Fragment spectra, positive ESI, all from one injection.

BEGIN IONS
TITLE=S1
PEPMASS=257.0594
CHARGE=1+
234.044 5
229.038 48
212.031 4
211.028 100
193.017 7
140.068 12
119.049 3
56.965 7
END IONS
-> Unassigned. RT = 3.7 min

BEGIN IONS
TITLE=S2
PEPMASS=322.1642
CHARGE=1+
322.167 31 C17H24NO5+ (precursor)
265.049 5
186.112 100 C9H16NO3+ (C8H8O2 lost)
171.138 5 C10H19O2+ (C7H5NO3 lost)
142.086 92 C7H12NO2+ (C10H12O3 lost)
140.107 9 C8H14NO+ (C9H10O4 lost)
124.076 7 C7H10NO+ (C10H14O4 lost)
120.071 4
119.049 52 C8H7O+
102.055 29 C4H8NO2+
88.039 6 C3H6NO2+
85.065 9 C5H9O+
60.092 4
56.050 6 C3H6N+
END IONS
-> Composition C17H24NO5+; not identified further. Confidence 0.98. RT = 3.9 min

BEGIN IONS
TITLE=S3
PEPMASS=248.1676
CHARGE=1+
248.168 3 C12H26NO2S+ (precursor)
232.144 6
231.141 100 C12H23O2S+ (NH3 lost)
171.138 22 C10H19O2+ (C2H7NS lost)
154.131 4
153.127 84 C10H17O+ (C2H9NOS lost)
143.089 5 C8H15S+ (C4H11NO2 lost)
136.120 3
135.117 67 C10H15+ (C2H11NO2S lost)
115.075 3
111.117 7 C8H15+ (C4H11NO2S lost)
111.080 5 C7H11O+ (C5H15NOS lost)
109.101 6 C8H13+ (C4H13NO2S lost)
107.086 14 C8H11+ (C4H15NO2S lost)
97.065 16 C6H9O+ (C6H17NOS lost)
95.086 13 C7H11+ (C5H15NO2S lost)
93.070 10 C7H9+ (C5H17NO2S lost)
83.086 7 C6H11+ (C6H15NO2S lost)
81.070 10 C6H9+ (C6H17NO2S lost)
79.054 3
73.029 3
71.086 2
71.049 3
69.070 27 C5H9+ (C7H17NO2S lost)
67.054 3
61.011 24 C2H5S+ (C10H21NO2 lost)
57.070 3
57.034 3
END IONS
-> Composition C12H26NO2S+; not identified further. Confidence 0.98. RT = 4.1 min

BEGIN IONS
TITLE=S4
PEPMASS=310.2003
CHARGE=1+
310.200 44 C17H28NO4+ (precursor)
251.126 9
245.104 2
156.076 11
156.011 10
149.096 5 C10H13O+ (C7H15NO3 lost)
131.086 2
121.101 11 C9H13+ (C8H15NO4 lost)
93.070 3
85.028 100 C4H5O2+
79.054 3
60.081 3
END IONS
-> Lipid: CAR 10:3 (C17H27NO4, [M+H]+). RT = 3.9 min

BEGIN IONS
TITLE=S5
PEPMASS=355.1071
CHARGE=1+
323.080 8 C13H15N4O4S+ (CH4O lost)
306.073 8
305.069 100 C13H13N4O3S+ (CH6O2 lost)
260.122 8
259.119 90 C13H15N4O2+ (CH4O3S lost)
257.103 15 C13H13N4O2+ (CH6O3S lost)
244.095 22 C12H12N4O2+•
243.087 17 C12H11N4O2+ (C2H8O3S lost)
242.093 4 C13H12N3O2+ (CH7NO3S lost)
229.072 4
227.092 3
200.082 8 C11H10N3O+ (C3H9NO4S lost)
187.074 2
186.066 5 C10H8N3O+ (C4H11NO4S lost)
174.102 4
168.076 6 C7H10N3O2+ (C7H9NO3S lost)
167.027 2
156.011 4 C6H6NO2S+ (C8H13N3O3 lost)
108.044 3
106.065 2
72.045 2
END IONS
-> Ion C14H19N4O5S+, likely [M+H]+ of C14H18N4O5S; structure open. Confidence 0.97. RT = 4.1 min

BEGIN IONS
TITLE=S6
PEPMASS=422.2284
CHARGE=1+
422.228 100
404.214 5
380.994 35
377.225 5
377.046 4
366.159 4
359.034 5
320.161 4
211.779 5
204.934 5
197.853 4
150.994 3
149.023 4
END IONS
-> Not annotated. RT = 3.7 min

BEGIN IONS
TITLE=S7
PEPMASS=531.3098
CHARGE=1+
496.273 45 C26H42NO6S+ (H2O + NH3 lost)
478.261 52 C26H40NO5S+ (2 H2O + NH3 lost)
460.251 26 C26H38NO4S+ (H9NO3 lost)
371.259 9 C24H35O3+ (C2H12N2O4S lost)
353.247 24
336.240 6
335.237 56
317.226 10
307.240 6 C15H35N2O2S+
227.144 5 C16H19O+
208.064 6 C7H14NO4S+
126.022 100 C2H8NO3S+
119.145 4
82.026 4
END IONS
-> Ion C26H47N2O7S+, likely [M+NH4]+ of C26H43NO7S; structure open. Likely class: Steroids and steroid derivatives. Confidence 0.98. RT = 3.8 min.
Ranked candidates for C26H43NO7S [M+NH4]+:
0.14 CC(CCC(=O)NCCS(=O)(=O)O)C1CCC2C3C(=O)C(O)C4CC(O)CCC4(C)C3CCC12C (in silico)
0.14 7-oxo-taurodeoxycholate, CC(CCC(=O)NCCS(=O)(=O)O)C1CCC2C3C(=O)CC4CC(O)CCC4(C)C3CC(O)C12C
0.72 not listed

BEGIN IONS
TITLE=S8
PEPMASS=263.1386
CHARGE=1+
136.076 18 C8H10NO+ (C6H9NO2 lost)
127.087 4
120.052 3
119.049 100 C8H7O+ (C6H12N2O2 lost)
85.065 7 C5H9O+ (C9H10N2O2 lost)
84.081 58 C5H10N+ (C9H9NO3 lost)
END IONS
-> Precursor ion composition C14H19N2O3+; no structure assigned. RT = 4.0 min

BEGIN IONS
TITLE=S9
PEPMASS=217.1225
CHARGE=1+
194.943 6
176.972 17
175.112 6 C12H15O+ (C2H2O lost)
159.080 27 C11H11O+ (C3H6O lost)
158.029 5
157.101 6 C12H13+ (C2H4O2 lost)
157.026 21
153.012 4
148.911 4
146.961 4
140.827 4
119.049 25 C8H7O+ (C6H10O lost)
83.049 100 C5H7O+ (C9H10O lost)
59.966 3
56.965 4
END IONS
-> Composition C14H17O2+; not identified further. Confidence 0.99. RT = 3.9 min

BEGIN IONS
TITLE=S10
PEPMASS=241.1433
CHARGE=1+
241.143 13 C13H21O4+ (precursor)
223.133 65 C13H19O3+ (H2O lost)
205.122 54 C13H17O2+ (2 H2O lost)
195.138 42 C12H19O2+ (CH2O2 lost)
194.945 6
187.112 7 C13H15O+ (3 H2O lost)
181.086 7 C10H13O3+ (C3H8O lost)
177.980 5
177.128 21 C12H17O+ (CH2O2 + H2O lost)
167.070 56 C9H11O3+ (C4H10O lost)
163.112 46 C11H15O+ (C2H6O3 lost)
159.116 12 C12H15+ (CH6O4 lost)
153.091 6 C9H13O2+ (C4H8O2 lost)
145.101 16 C11H13+ (C2H8O4 lost)
141.091 5 C8H13O2+ (C5H8O2 lost)
125.060 100 C7H9O2+ (C6H12O2 lost)
123.117 7 C9H15+ (C4H6O4 lost)
123.080 14 C8H11O+ (C5H10O3 lost)
121.101 13 C9H13+ (C4H8O4 lost)
121.065 28 C8H9O+ (C5H12O3 lost)
119.086 5 C9H11+ (C4H10O4 lost)
109.065 6 C7H9O+ (C6H12O3 lost)
107.086 5 C8H11+ (C5H10O4 lost)
97.065 6 C6H9O+ (C7H12O3 lost)
95.085 5 C7H11+ (C6H10O4 lost)
93.070 19 C7H9+ (C6H12O4 lost)
81.070 6 C6H9+ (C7H12O4 lost)
69.070 7 C5H9+ (C8H12O4 lost)
END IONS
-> Ion C13H21O4+, likely [M+H]+ of C13H20O4; structure open. Confidence 0.93. RT = 4.1 min

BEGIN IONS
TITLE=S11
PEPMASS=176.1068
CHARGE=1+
176.107 50 C11H14NO+ (precursor)
159.100 6
159.080 6 C11H11O+ (NH3 lost)
158.962 2
158.096 100 C11H12N+ (H2O lost)
158.003 2
153.956 4
146.962 11
143.073 2
135.945 4
132.036 6
131.085 13 C10H11+ (CH3NO lost)
130.065 2
128.951 8
125.002 17
118.086 4
118.065 13 C8H8N+ (C3H6O lost)
106.992 4
106.065 4
85.028 6
84.960 4
55.935 4
END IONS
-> Composition C11H14NO+; not identified further. Confidence 0.98. RT = 4.0 min

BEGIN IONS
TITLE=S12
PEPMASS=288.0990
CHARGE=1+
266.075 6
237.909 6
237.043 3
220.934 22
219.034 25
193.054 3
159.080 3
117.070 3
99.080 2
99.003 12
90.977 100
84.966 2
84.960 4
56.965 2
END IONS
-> No annotation. RT = 4.1 min

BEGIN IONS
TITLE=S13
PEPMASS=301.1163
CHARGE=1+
301.116 9 C16H17N2O4+ (precursor)
284.112 6
283.107 100 C16H15N2O3+ (H2O lost)
256.117 5
255.113 55 C15H15N2O2+ (CH2O2 lost)
242.101 6
241.120 5
241.097 90 C14H13N2O2+ (C2H4O2 lost)
240.089 12 C14H12N2O2+•
227.118 15 C14H15N2O+ (C2H2O3 lost)
226.074 6
213.102 11 C13H13N2O+ (C3H4O3 lost)
89.060 3
83.106 2
70.942 3
54.030 2
51.017 2
50.038 2
END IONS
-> Ion C16H17N2O4+, likely [M+H]+ of C16H16N2O4; structure open. Confidence 0.90. RT = 3.7 min.
Ranked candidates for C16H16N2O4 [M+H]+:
0.16 C=CC1=C(C)C(=CC2=NC(=O)C(CCC(=O)O)=C2C)NC1=O
0.84 not listed

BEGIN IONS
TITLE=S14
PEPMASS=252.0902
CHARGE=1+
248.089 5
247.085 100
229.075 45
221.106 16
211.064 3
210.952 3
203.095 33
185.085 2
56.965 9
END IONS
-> Unassigned. RT = 4.0 min

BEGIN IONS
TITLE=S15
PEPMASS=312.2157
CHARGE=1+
312.217 47 C17H30NO4+ (precursor)
288.928 6
266.910 8
253.143 2
248.900 15
220.906 2
192.910 5
151.112 6 C10H15O+ (C7H15NO3 lost)
144.102 2
133.101 7 C10H13+ (C7H17NO4 lost)
109.101 6 C8H13+
107.085 4 C8H11+
86.032 2
85.028 100 C4H5O2+
84.960 3
60.081 13 C3H10N+
END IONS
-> Level 3: CAR 10:2 | C17H29NO4 | [M+H]+. The chain is known only by its carbons and double bonds. RT = 4.0 min

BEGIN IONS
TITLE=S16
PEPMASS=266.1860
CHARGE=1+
266.186 100 C14H24N3O2+ (precursor)
249.179 5
248.175 53 C14H22N3O+ (H2O lost)
221.184 2
220.181 27 C13H22N3+ (CH2O2 lost)
206.165 1
END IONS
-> Ion C14H24N3O2+, likely [M+H]+ of C14H23N3O2; structure open. Confidence 0.87. RT = 3.6 min

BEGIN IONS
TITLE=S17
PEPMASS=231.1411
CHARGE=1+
231.143 8 C12H23O2S+ (precursor)
208.954 5
171.138 15 C10H19O2+ (C2H4S lost)
154.131 3
153.127 63 C10H17O+ (C2H6OS lost)
143.089 5 C8H15S+ (C4H8O2 lost)
135.117 100 C10H15+ (C2H8O2S lost)
111.117 17 C8H15+ (C4H8O2S lost)
111.080 11 C7H11O+ (C5H12OS lost)
109.101 13 C8H13+ (C4H10O2S lost)
107.085 33 C8H11+ (C4H12O2S lost)
105.070 3
97.065 41 C6H9O+ (C6H14OS lost)
95.085 24 C7H11+ (C5H12O2S lost)
93.070 24 C7H9+ (C5H14O2S lost)
85.065 2
83.086 16 C6H11+ (C6H12O2S lost)
81.070 20 C6H9+ (C6H14O2S lost)
79.054 13 C6H7+ (C6H16O2S lost)
73.029 2
71.049 12 C4H7O+ (C8H16OS lost)
69.070 83 C5H9+ (C7H14O2S lost)
67.055 6 C5H7+ (C7H16O2S lost)
61.011 50 C2H5S+ (C10H18O2 lost)
57.070 5 C4H9+ (C8H14O2S lost)
57.034 4 C3H5O+ (C9H18OS lost)
55.055 9 C4H7+ (C8H16O2S lost)
55.018 3
END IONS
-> Composition C12H23O2S+; not identified further. Confidence 0.99. RT = 4.1 min

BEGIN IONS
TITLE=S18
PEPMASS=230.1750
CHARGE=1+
213.168 5
213.149 4 C12H21O3+ (NH3 lost)
212.164 100 C12H22NO2+ (H2O lost)
212.108 5
195.139 28 C12H19O2+ (H2O + NH3 lost)
194.153 5 C12H20NO+ (2 H2O lost)
184.169 3
184.033 13
167.143 6 C11H19O+ (CH5NO2 lost)
166.159 26 C11H20N+ (CH2O2 + H2O lost)
159.117 4 C12H15+ (H9NO3 lost)
149.133 32 C11H17+ (CH7NO3 lost)
148.088 3
137.096 14 C9H13O+ (C3H11NO2 lost)
135.117 4 C10H15+ (C2H9NO3 lost)
128.950 3
121.101 13 C9H13+ (C3H11NO3 lost)
113.119 3
109.101 5 C8H13+ (C4H11NO3 lost)
107.086 7 C8H11+ (C4H13NO3 lost)
99.940 3
97.065 4
95.085 5 C7H11+ (C5H13NO3 lost)
93.070 7 C7H9+ (C5H15NO3 lost)
84.960 5
83.086 8 C6H11+ (C6H13NO3 lost)
81.070 4
57.070 3
END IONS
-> Ion C12H24NO3+, likely [M+H]+ of C12H23NO3; structure open. Likely class: Fatty Acyls. Confidence 0.95. RT = 4.0 min.
Ranked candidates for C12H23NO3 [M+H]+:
0.21 12-amino-12-oxododecanoic acid, NC(=O)CCCCCCCCCCC(=O)O (in silico)
0.79 not listed

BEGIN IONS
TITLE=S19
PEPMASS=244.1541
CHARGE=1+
244.155 35 C12H22NO4+ (precursor)
226.179 6
226.145 18 C12H20NO3+ (H2O lost)
208.990 5
187.133 5 C10H19O3+ (C2H3NO lost)
181.086 7 C10H13O3+ (C2H9NO lost)
180.139 20 C11H18NO+ (CH2O2 + H2O lost)
165.159 5
151.112 21 C10H15O+ (C2H7NO3 lost)
141.092 5 C8H13O2+ (C4H9NO2 lost)
133.101 11 C10H13+ (C2H9NO4 lost)
127.112 67 C8H15O+ (C4H7NO3 lost)
123.117 8 C9H15+ (C3H7NO4 lost)
112.132 5
109.101 100 C8H13+ (C4H9NO4 lost)
107.085 5 C8H11+ (C4H11NO4 lost)
105.070 5 C8H9+ (C4H13NO4 lost)
100.012 5
95.085 6 C7H11+ (C5H11NO4 lost)
93.070 5 C7H9+ (C5H13NO4 lost)
81.070 17 C6H9+ (C6H13NO4 lost)
76.039 43 C2H6NO2+ (C10H16O2 lost)
67.055 34 C5H7+ (C7H15NO4 lost)
65.929 4
58.066 10 C3H8N+ (C9H14O4 lost)
END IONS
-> Composition C12H22NO4+; not identified further. Likely class: Carboxylic acids and derivatives. Confidence 1.00. RT = 3.8 min

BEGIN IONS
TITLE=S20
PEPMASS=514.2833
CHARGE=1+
478.261 28 C26H40NO5S+ (2 H2O lost)
460.251 10 C26H38NO4S+ (3 H2O lost)
378.444 5
353.247 25 C24H33O2+ (C2H11NO5S lost)
335.238 30 C24H31O+ (C2H13NO6S lost)
317.226 10 C24H29+ (C2H15NO7S lost)
274.696 5
254.903 5
235.147 6
226.902 5
199.148 7 C15H19+
151.149 4 C11H19+
126.022 100 C2H8NO3S+
81.070 5 C6H9+
70.976 4
63.027 5 C2H7S+
END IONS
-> Ion C26H44NO7S+, likely [M+H]+ of C26H43NO7S; structure open. Likely class: Steroids and steroid derivatives. Confidence 0.91. RT = 3.9 min.
Ranked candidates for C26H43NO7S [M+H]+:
0.11 CC(CCC(=O)NCCS(=O)(=O)O)C1CCC2C3C(=O)C(O)C4CC(O)CCC4(C)C3CCC12C (in silico)
0.06 7-oxo-taurodeoxycholate, CC(CCC(=O)NCCS(=O)(=O)O)C1CCC2C3C(=O)CC4CC(O)CCC4(C)C3CC(O)C12C
0.83 not listed

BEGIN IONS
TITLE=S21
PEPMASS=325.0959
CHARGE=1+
325.096 93 C13H17N4O4S+ (precursor)
297.096 3
297.066 17 C11H13N4O4S+ (C2H4 lost)
259.118 3
231.089 3
170.093 29 C7H12N3O2+ (C6H5NO2S lost)
156.011 100 C6H6NO2S+ (C7H11N3O2 lost)
142.061 42 C5H8N3O2+ (C8H9NO2S lost)
108.044 29 C6H6NO+
92.050 13 C6H6N+
69.045 2
END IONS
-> Ion C13H17N4O4S+, likely [M+H]+ of C13H16N4O4S; structure open. Likely class: Benzene and substituted derivatives. Confidence 1.00. RT = 4.1 min.
Ranked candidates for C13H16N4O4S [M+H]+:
0.09 CCOc1nc(NS(=O)(=O)c2ccc(N)cc2)cc(OC)n1 (in silico)
0.05 CCOc1cc(NS(=O)(=O)c2ccc(N)cc2)nc(OC)n1 (in silico)
0.03 CCOc1cc(OC)nc(NS(=O)(=O)c2ccc(N)cc2)n1 (in silico)
0.83 not listed

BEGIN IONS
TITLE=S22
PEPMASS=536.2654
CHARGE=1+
518.254 34 C26H41NNaO6S+ (H2O lost)
411.252 9 C24H36NaO4+ (C2H7NO3S lost)
393.241 10
341.073 3
301.015 3
299.062 3
257.293 3
227.177 3
203.104 3
199.180 3
197.800 3
159.092 15
148.004 100 C2H7NNaO3S+
146.068 3
132.102 12 C6H14NO2+
96.992 3
92.075 2
87.055 3
86.097 65 C5H12N+
58.952 2
END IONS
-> Ion C26H43NNaO7S+, likely [M+Na]+ of C26H43NO7S; structure open. Likely class: Steroids and steroid derivatives. Confidence 0.96. RT = 3.9 min
